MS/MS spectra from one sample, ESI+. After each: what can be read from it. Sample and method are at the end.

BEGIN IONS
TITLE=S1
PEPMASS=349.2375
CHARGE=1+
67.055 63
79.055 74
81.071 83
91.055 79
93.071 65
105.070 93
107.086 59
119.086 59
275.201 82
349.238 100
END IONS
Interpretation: Composition C21H33O4+; not identified further. Collision energy 27.5.
Peaks: 67.055: C5H7+; 79.055: C6H7+; 81.071: C6H9+; 91.055: C7H7+; 93.071: C7H9+; 105.070: C8H9+; 107.086: C8H11+; 119.086: C9H11+; 275.201: C18H27O2+ (loss of C3H6O2); 349.238: precursor
Ranked candidates for C21H34O5 [M+H-H2O]+: CCC=CCC1C(=O)C=CC1CCCCCCCC(=O)OCC(O)CO: 38%; something else: 62%

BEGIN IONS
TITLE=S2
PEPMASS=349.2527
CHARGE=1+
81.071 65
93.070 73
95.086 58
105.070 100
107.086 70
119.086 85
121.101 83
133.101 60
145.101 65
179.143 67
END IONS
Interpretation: Composition C25H33O+; not identified further. Collision energy 27.5.
Peaks: 81.071: C6H9+; 93.070: C7H9+; 95.086: C7H11+; 105.070: C8H9+; 107.086: C8H11+; 119.086: C9H11+; 121.101: C9H13+; 133.101: C10H13+; 145.101: C11H13+; 179.143: C12H19O+
Ranked candidates: CC(C=O)=CC=CC=C(C)C=CC=C(C)C=CC1C(C)=CC(O)CC1(C)C as [M+H-H2O]+: 9%; CC(C=O)=CC=CC=C(C)C=CC=C(C)C=CC1C(C)=CC=CC1(C)C as [M+H]+ (in silico): 4%; CC(C)=CC=CC(C)=CC=CC(C)=CC=CC=C(C)C=CC=C(C)C=O as [M+H]+ (in silico): 3%; something else: 84%

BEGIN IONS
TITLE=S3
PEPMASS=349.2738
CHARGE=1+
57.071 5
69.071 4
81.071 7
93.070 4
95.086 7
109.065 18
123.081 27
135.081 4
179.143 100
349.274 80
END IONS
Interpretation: Composition C22H37O3+; not identified further. Class: Fatty Acyls. Collision energy 27.5.
Peaks: 57.071: C4H9+; 81.071: C6H9+; 93.070: C7H9+; 95.086: C7H11+; 109.065: C7H9O+; 123.081: C8H11O+; 179.143: C12H19O+; 349.274: precursor

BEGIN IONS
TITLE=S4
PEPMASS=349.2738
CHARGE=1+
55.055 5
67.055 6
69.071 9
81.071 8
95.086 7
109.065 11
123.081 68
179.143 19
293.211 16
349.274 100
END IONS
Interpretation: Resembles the [M+H]+ spectrum of FA 18:3 ethyl ester (m/z 307.2632); the precursor differs by +C2H2O. Ion C22H37O3+, neutral C22H36O3. The link is tentative. Collision energy 27.5.
Peaks: 55.055: C4H7+; 67.055: C5H7+; 69.071: C5H9+; 81.071: C6H9+; 95.086: C7H11+; 109.065: C7H9O+; 123.081: C8H11O+; 179.143: C12H19O+; 349.274: precursor

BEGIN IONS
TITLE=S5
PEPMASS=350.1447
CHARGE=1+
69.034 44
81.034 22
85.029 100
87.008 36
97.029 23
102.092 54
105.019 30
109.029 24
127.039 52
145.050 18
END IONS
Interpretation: Composition C14H24NO9+; not identified further. Collision energy 27.5.
Peaks: 69.034: C4H5O+; 81.034: C5H5O+; 85.029: C4H5O2+; 87.008: C3H3O3+; 97.029: C5H5O2+; 105.019: C3H5O4+; 109.029: C6H5O2+; 127.039: C6H7O3+; 145.050: C6H9O4+

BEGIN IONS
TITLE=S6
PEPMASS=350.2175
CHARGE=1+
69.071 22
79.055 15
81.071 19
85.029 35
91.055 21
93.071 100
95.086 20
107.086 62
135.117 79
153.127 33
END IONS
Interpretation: Ion C16H32NO7+, likely [M+NH4]+ of C16H28O7; structure open. Class: Prenol lipids. Collision energy 27.5.
Peaks: 69.071: C5H9+; 79.055: C6H7+; 81.071: C6H9+; 85.029: C4H5O2+; 91.055: C7H7+; 93.071: C7H9+; 95.086: C7H11+; 107.086: C8H11+; 135.117: C10H15+; 153.127: C10H17O+
Ranked candidates for C16H28O7 [M+NH4]+: CC(C)C1(OC2OC(CO)C(O)C(O)C2O)CC=C(CO)CC1: 5%; CC(C)=CCC(O)C(C)=CCOC1OC(CO)C(O)C(O)C1O: 5%; something else: 90%

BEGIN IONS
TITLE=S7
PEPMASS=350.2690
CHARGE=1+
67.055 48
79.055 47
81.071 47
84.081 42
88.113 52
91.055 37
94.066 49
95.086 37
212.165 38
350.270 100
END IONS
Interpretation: Composition C21H36NO3+; not identified further. Collision energy 27.5.
Peaks: 67.055: C5H7+; 79.055: C6H7+; 81.071: C6H9+; 84.081: C5H10N+; 88.113: C5H14N+; 91.055: C7H7+; 94.066: C6H8N+; 95.086: C7H11+; 212.165: C12H22NO2+; 350.270: precursor

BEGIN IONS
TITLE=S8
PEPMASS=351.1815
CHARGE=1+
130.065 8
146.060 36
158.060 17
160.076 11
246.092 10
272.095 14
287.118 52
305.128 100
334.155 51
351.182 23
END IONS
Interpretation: Ion C20H23N4O2+, likely [M+H]+ of C20H22N4O2; structure open. Class: Indoles and derivatives. Collision energy 27.5.
Peaks: 130.065: C9H8N+; 146.060: C9H8NO+; 158.060: C10H8NO+; 160.076: C10H10NO+; 246.092: C17H12NO+; 272.095: C18H12N2O+•; 287.118: C19H15N2O+ (loss of CH8N2O); 305.128: C19H17N2O2+ (loss of CH6N2); 334.155: C20H20N3O2+ (loss of NH3); 351.182: precursor
Ranked candidates for C20H22N4O2 [M+H]+: NCCc1c[nH]c2ccc(O)c(-c3c(O)ccc4[nH]cc(CCN)c34)c12: 35%; NCCc1cn(-c2c(O)ccc3[nH]cc(CCN)c23)c2ccc(O)cc12: 8%; NCCc1c(-c2c(O)ccc3[nH]cc(CCN)c23)[nH]c2ccc(O)cc12: 6%; something else: 51%

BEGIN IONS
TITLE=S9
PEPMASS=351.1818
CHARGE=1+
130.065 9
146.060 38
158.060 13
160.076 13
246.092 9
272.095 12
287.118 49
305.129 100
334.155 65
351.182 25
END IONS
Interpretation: Ion C20H23N4O2+, likely [M+H]+ of C20H22N4O2; structure open. Collision energy 27.5.
Peaks: 130.065: C9H8N+; 146.060: C9H8NO+; 158.060: C10H8NO+; 160.076: C10H10NO+; 246.092: C17H12NO+; 272.095: C18H12N2O+•; 287.118: C19H15N2O+ (loss of CH8N2O); 305.129: C19H17N2O2+ (loss of CH6N2); 334.155: C20H20N3O2+ (loss of NH3); 351.182: precursor
Ranked candidates for C20H22N4O2 [M+H]+: NCCc1c[nH]c2ccc(O)c(-c3c(O)ccc4[nH]cc(CCN)c34)c12: 35%; NCCc1cn(-c2c(O)ccc3[nH]cc(CCN)c23)c2ccc(O)cc12: 8%; NCCc1c(-c2c(O)ccc3[nH]cc(CCN)c23)[nH]c2ccc(O)cc12: 6%; something else: 51%

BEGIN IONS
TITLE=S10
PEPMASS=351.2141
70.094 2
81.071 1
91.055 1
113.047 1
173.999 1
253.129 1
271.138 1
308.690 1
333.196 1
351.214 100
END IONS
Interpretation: No confident match or formula. Collision energy 27.5.

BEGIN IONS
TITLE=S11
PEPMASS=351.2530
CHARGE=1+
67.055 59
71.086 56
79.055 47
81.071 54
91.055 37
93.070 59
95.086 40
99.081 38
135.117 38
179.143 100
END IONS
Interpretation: Composition C21H35O4+; not identified further. Collision energy 27.5.
Peaks: 67.055: C5H7+; 71.086: C5H11+; 79.055: C6H7+; 81.071: C6H9+; 91.055: C7H7+; 93.070: C7H9+; 95.086: C7H11+; 99.081: C6H11O+; 135.117: C10H15+; 179.143: C12H19O+

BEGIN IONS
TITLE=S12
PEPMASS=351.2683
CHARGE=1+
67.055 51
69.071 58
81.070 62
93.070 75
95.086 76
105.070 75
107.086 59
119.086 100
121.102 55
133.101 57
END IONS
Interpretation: Composition C25H35O+; not identified further. Collision energy 27.5.
Peaks: 67.055: C5H7+; 69.071: C5H9+; 81.070: C6H9+; 93.070: C7H9+; 95.086: C7H11+; 105.070: C8H9+; 107.086: C8H11+; 119.086: C9H11+; 121.102: C9H13+; 133.101: C10H13+

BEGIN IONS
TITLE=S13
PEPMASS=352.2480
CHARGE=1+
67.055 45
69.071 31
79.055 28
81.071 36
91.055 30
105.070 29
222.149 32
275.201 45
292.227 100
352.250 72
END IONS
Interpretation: Composition C20H34NO4+; not identified further. Collision energy 27.5.
Peaks: 67.055: C5H7+; 69.071: C5H9+; 79.055: C6H7+; 81.071: C6H9+; 91.055: C7H7+; 105.070: C8H9+; 222.149: C13H20NO2+; 275.201: C18H27O2+ (loss of C2H7NO2); 292.227: C18H30NO2+ (loss of C2H4O2); 352.250: precursor

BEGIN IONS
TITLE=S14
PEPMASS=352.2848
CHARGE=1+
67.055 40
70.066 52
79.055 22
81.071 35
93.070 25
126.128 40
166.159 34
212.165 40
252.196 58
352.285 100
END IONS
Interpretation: Composition C21H38NO3+; not identified further. Collision energy 27.5.
Peaks: 67.055: C5H7+; 70.066: C4H8N+; 79.055: C6H7+; 81.071: C6H9+; 93.070: C7H9+; 126.128: C8H16N+; 166.159: C11H20N+; 212.165: C12H22NO2+; 252.196: C15H26NO2+; 352.285: precursor

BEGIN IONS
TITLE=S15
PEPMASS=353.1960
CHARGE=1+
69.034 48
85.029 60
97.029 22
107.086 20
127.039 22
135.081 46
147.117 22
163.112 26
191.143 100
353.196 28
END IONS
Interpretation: Composition C19H29O6+; not identified further. Collision energy 27.5.
Peaks: 69.034: C4H5O+; 85.029: C4H5O2+; 97.029: C5H5O2+; 107.086: C8H11+; 127.039: C6H7O3+; 135.081: C9H11O+; 147.117: C11H15+; 163.112: C11H15O+; 191.143: C13H19O+; 353.196: precursor

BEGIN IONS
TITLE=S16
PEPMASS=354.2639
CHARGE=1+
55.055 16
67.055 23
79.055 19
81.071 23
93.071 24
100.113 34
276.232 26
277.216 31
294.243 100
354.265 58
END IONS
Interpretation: Composition C20H36NO4+; not identified further. Collision energy 27.5.
Peaks: 55.055: C4H7+; 67.055: C5H7+; 79.055: C6H7+; 81.071: C6H9+; 93.071: C7H9+; 100.113: C6H14N+; 276.232: C18H30NO+ (loss of C2H6O3); 277.216: C18H29O2+ (loss of C2H7NO2); 294.243: C18H32NO2+ (loss of C2H4O2); 354.265: precursor

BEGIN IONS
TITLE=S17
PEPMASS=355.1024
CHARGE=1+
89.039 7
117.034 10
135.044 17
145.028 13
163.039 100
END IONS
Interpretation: Neutral formula C16H18O9 ([M+H]+); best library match Chlorogenic Acid, SMILES O=C(C=Cc1ccc(O)c(O)c1)OC1CC(O)(C(=O)O)CC(O)C1O. The isomer Cryptochlorogenic acid (O=C(C=Cc1ccc(O)c(O)c1)OC1C(O)CC(O)(C(=O)O)CC1O) fits about as well. Belongs to Organic oxygen compounds / Organooxygen compounds. Collision energy 27.5.
Peaks: 89.039: C7H5+; 117.034: C8H5O+; 135.044: C8H7O2+; 145.028: C9H5O2+; 163.039: C9H7O3+

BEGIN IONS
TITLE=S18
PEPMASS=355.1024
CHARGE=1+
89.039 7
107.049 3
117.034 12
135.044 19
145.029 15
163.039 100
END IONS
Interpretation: [M+H]+ of Chlorogenic Acid (C16H18O9); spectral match. c1c(C=CC(=O)OC2CC(O)(C(=O)O)CC(O)C2O)ccc(O)c1O The isomer Cryptochlorogenic acid (O=C(C=Cc1ccc(O)c(O)c1)OC1C(O)CC(O)(C(=O)O)CC1O) fits about as well. Belongs to Organic oxygen compounds > Organooxygen compounds. Collision energy 27.5.
Peaks: 89.039: C7H5+; 107.049: C7H7O+; 117.034: C8H5O+; 135.044: C8H7O2+; 145.029: C9H5O2+; 163.039: C9H7O3+

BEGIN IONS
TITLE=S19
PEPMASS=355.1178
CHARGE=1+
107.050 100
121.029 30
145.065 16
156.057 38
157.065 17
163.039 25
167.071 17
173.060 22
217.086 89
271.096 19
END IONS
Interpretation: Ion C20H19O6+, likely [M+H]+ of C20H18O6; structure open. Collision energy 27.5.
Peaks: 107.050: C7H7O+; 121.029: C7H5O2+; 145.065: C10H9O+; 156.057: C11H8O+•; 157.065: C11H9O+; 163.039: C9H7O3+; 167.071: C9H11O3+; 173.060: C11H9O2+; 217.086: C13H13O3+; 271.096: C16H15O4+ (loss of C4H4O2)

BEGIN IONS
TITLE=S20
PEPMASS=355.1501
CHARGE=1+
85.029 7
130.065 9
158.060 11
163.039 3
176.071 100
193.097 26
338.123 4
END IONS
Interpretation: Ion C16H23N2O7+, likely [M+H]+ of C16H22N2O7; structure open. Collision energy 27.5.
Peaks: 85.029: C4H5O2+; 130.065: C9H8N+; 158.060: C10H8NO+; 176.071: C10H10NO2+; 193.097: C10H13N2O2+

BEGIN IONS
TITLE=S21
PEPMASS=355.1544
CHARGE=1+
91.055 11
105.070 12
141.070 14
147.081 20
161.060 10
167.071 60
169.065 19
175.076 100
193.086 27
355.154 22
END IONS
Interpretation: Composition C21H23O5+; not identified further. Collision energy 27.5.
Peaks: 91.055: C7H7+; 105.070: C8H9+; 141.070: C11H9+; 147.081: C10H11O+; 161.060: C10H9O2+; 167.071: C9H11O3+; 169.065: C12H9O+; 175.076: C11H11O2+; 193.086: C11H13O3+; 355.154: precursor

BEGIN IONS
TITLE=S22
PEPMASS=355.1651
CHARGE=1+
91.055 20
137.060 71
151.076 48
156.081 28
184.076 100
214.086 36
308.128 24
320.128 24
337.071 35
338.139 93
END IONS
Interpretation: The ion is best explained as C20H23N2O4+. Collision energy 27.5.
Peaks: 91.055: C7H7+; 137.060: C8H9O2+; 151.076: C9H11O2+; 156.081: C11H10N+; 184.076: C12H10NO+; 214.086: C13H12NO2+; 308.128: C19H18NO3+ (loss of CH5NO); 320.128: C20H18NO3+ (loss of H2O + NH3); 338.139: C20H20NO4+ (loss of NH3)

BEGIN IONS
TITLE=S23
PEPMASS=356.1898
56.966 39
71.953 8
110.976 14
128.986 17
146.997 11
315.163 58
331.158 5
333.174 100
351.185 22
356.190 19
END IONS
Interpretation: Unknown. Collision energy 27.5.

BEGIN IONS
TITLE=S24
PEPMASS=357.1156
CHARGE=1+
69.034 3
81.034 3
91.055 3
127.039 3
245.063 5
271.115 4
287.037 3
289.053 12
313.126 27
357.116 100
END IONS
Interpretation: Ion C14H22NaO9+, likely [M+Na]+ of C14H22O9; structure open. Collision energy 27.5.
Peaks: 69.034: C4H5O+; 81.034: C5H5O+; 91.055: C7H7+; 127.039: C6H7O3+; 245.063: C8H14NaO7+; 271.115: C11H20NaO6+ (loss of C3H2O3); 287.037: C9H12NaO9+ (loss of C5H10); 313.126: C13H22NaO7+ (loss of CO2); 357.116: precursor

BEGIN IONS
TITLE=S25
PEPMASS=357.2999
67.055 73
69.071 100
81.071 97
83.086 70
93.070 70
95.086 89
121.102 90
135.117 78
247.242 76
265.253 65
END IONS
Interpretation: Not annotated. Collision energy 27.5.

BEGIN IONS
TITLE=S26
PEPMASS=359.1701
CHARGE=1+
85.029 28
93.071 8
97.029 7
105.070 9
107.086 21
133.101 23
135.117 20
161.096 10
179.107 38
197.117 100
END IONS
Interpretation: Ion C17H27O8+, likely [M+H]+ of C17H26O8; structure open. Collision energy 27.5.
Peaks: 85.029: C4H5O2+; 93.071: C7H9+; 97.029: C5H5O2+; 105.070: C8H9+; 107.086: C8H11+; 133.101: C10H13+; 135.117: C10H15+; 161.096: C11H13O+; 179.107: C11H15O2+; 197.117: C11H17O3+
Ranked candidates for C17H26O8 [M+H]+: CC1(C)CC(OC2OC(CO)C(O)C(O)C2O)CC2(C)OC(=O)C=C12: 38%; something else: 62%

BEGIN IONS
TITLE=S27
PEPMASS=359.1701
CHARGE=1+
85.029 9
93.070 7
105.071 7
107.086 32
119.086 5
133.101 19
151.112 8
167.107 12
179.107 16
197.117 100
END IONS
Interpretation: Ion C17H27O8+, likely [M+H]+ of C17H26O8; structure open. Collision energy 27.5.
Peaks: 85.029: C4H5O2+; 93.070: C7H9+; 105.071: C8H9+; 107.086: C8H11+; 119.086: C9H11+; 133.101: C10H13+; 151.112: C10H15O+; 167.107: C10H15O2+; 179.107: C11H15O2+; 197.117: C11H17O3+

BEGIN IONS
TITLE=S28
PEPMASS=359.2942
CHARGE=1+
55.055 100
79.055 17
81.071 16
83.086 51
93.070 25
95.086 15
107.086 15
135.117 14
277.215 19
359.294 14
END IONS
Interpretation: Composition C24H39O2+; not identified further. Collision energy 27.5.
Peaks: 55.055: C4H7+; 79.055: C6H7+; 81.071: C6H9+; 83.086: C6H11+; 93.070: C7H9+; 95.086: C7H11+; 107.086: C8H11+; 135.117: C10H15+; 359.294: precursor

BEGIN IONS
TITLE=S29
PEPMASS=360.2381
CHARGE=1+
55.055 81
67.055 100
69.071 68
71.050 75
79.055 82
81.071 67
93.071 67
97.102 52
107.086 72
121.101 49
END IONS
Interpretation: Composition C18H34NO6+; not identified further. Collision energy 27.5.
Peaks: 55.055: C4H7+; 67.055: C5H7+; 69.071: C5H9+; 71.050: C4H7O+; 79.055: C6H7+; 81.071: C6H9+; 93.071: C7H9+; 97.102: C7H13+; 107.086: C8H11+; 121.101: C9H13+

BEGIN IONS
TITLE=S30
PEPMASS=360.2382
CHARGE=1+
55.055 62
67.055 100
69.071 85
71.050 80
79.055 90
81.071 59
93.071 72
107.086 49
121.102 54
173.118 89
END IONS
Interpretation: Composition C18H34NO6+; not identified further. Collision energy 27.5.
Peaks: 55.055: C4H7+; 67.055: C5H7+; 69.071: C5H9+; 71.050: C4H7O+; 79.055: C6H7+; 81.071: C6H9+; 93.071: C7H9+; 107.086: C8H11+; 121.102: C9H13+; 173.118: C9H17O3+

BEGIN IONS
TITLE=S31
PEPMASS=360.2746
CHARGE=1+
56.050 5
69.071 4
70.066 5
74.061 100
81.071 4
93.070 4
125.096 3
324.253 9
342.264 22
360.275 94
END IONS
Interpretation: Ion C19H38NO5+, likely [M+H]+ of C19H37NO5; structure open. Collision energy 27.5.
Peaks: 56.050: C3H6N+; 69.071: C5H9+; 70.066: C4H8N+; 74.061: C3H8NO+; 93.070: C7H9+; 324.253: C19H34NO3+ (loss of 2 H2O); 342.264: C19H36NO4+ (loss of H2O); 360.275: precursor

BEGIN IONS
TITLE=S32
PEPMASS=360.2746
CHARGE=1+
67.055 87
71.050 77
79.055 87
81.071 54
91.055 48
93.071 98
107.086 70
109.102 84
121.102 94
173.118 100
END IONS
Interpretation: Ion C19H38NO5+, likely [M+NH4]+ of C19H34O5; structure open. Class: Fatty Acyls. Collision energy 27.5.
Peaks: 67.055: C5H7+; 71.050: C4H7O+; 79.055: C6H7+; 81.071: C6H9+; 91.055: C7H7+; 93.071: C7H9+; 107.086: C8H11+; 109.102: C8H13+; 121.102: C9H13+; 173.118: C9H17O3+

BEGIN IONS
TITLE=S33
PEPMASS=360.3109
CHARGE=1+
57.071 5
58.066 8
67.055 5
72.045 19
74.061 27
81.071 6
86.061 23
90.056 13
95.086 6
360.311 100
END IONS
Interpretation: Composition C20H42NO4+; not identified further. Collision energy 27.5.
Peaks: 57.071: C4H9+; 58.066: C3H8N+; 67.055: C5H7+; 72.045: C3H6NO+; 74.061: C3H8NO+; 81.071: C6H9+; 86.061: C4H8NO+; 90.056: C3H8NO2+; 95.086: C7H11+; 360.311: precursor

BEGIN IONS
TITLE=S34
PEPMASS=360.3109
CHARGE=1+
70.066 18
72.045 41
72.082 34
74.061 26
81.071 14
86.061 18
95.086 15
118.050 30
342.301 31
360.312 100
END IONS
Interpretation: Ion C20H42NO4+, likely [M+H]+ of C20H41NO4; structure open. Class: Carboxylic acids and derivatives. Collision energy 27.5.
Peaks: 70.066: C4H8N+; 72.045: C3H6NO+; 72.082: C4H10N+; 74.061: C3H8NO+; 81.071: C6H9+; 86.061: C4H8NO+; 95.086: C7H11+; 118.050: C4H8NO3+; 342.301: C20H40NO3+ (loss of H2O); 360.312: precursor
Ranked candidates for C20H41NO4 [M+H]+: CCCCCCCCCCCCCCCC(O)C(CO)NCC(=O)O (in silico): 17%; something else: 83%

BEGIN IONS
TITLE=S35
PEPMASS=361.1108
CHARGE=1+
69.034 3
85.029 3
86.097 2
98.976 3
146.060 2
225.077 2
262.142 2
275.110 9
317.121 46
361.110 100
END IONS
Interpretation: Ion C13H22NaO10+, likely [M+Na]+ of C13H22O10; structure open. Collision energy 27.5.
Peaks: 69.034: C4H5O+; 85.029: C4H5O2+; 275.110: C10H20NaO7+ (loss of C3H2O3); 317.121: C12H22NaO8+ (loss of CO2); 361.110: precursor

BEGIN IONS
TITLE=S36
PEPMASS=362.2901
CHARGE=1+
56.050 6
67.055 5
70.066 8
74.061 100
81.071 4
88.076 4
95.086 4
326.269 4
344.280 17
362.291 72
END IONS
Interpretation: Ion C19H40NO5+, likely [M+H]+ of C19H39NO5; structure open. Collision energy 27.5.
Peaks: 56.050: C3H6N+; 67.055: C5H7+; 70.066: C4H8N+; 74.061: C3H8NO+; 81.071: C6H9+; 95.086: C7H11+; 326.269: C19H36NO3+ (loss of 2 H2O); 344.280: C19H38NO4+ (loss of H2O); 362.291: precursor

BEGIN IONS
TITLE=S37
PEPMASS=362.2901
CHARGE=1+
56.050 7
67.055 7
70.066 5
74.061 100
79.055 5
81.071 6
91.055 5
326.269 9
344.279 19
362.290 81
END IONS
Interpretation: Ion C19H40NO5+, likely [M+H]+ of C19H39NO5; structure open. Collision energy 27.5.
Peaks: 56.050: C3H6N+; 67.055: C5H7+; 70.066: C4H8N+; 74.061: C3H8NO+; 79.055: C6H7+; 81.071: C6H9+; 91.055: C7H7+; 344.279: C19H38NO4+ (loss of H2O); 362.290: precursor

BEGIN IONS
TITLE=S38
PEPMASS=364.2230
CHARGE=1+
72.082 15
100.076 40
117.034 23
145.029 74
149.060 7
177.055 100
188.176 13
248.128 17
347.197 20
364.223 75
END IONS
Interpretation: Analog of Feruloylputrescine (COc1cc(C=CC(=O)NCCCCN)ccc1O); mass difference +99.0684, +C5H9NO. So [M+H]+ of C19H29N3O4. The scaffold is a hypothesis. Collision energy 27.5.
Peaks: 72.082: C4H10N+; 117.034: C8H5O+; 145.029: C9H5O2+; 149.060: C9H9O2+; 177.055: C10H9O3+; 188.176: C9H22N3O+; 248.128: C14H18NO3+; 347.197: C19H27N2O4+ (loss of NH3); 364.223: precursor

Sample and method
Organism listed for the study: Phyllostachys edulis
Mass spectrometer: Q Exactive
Study: Reference metabolome of Phyllostachys edulis, several tissues, redundant spectra removed
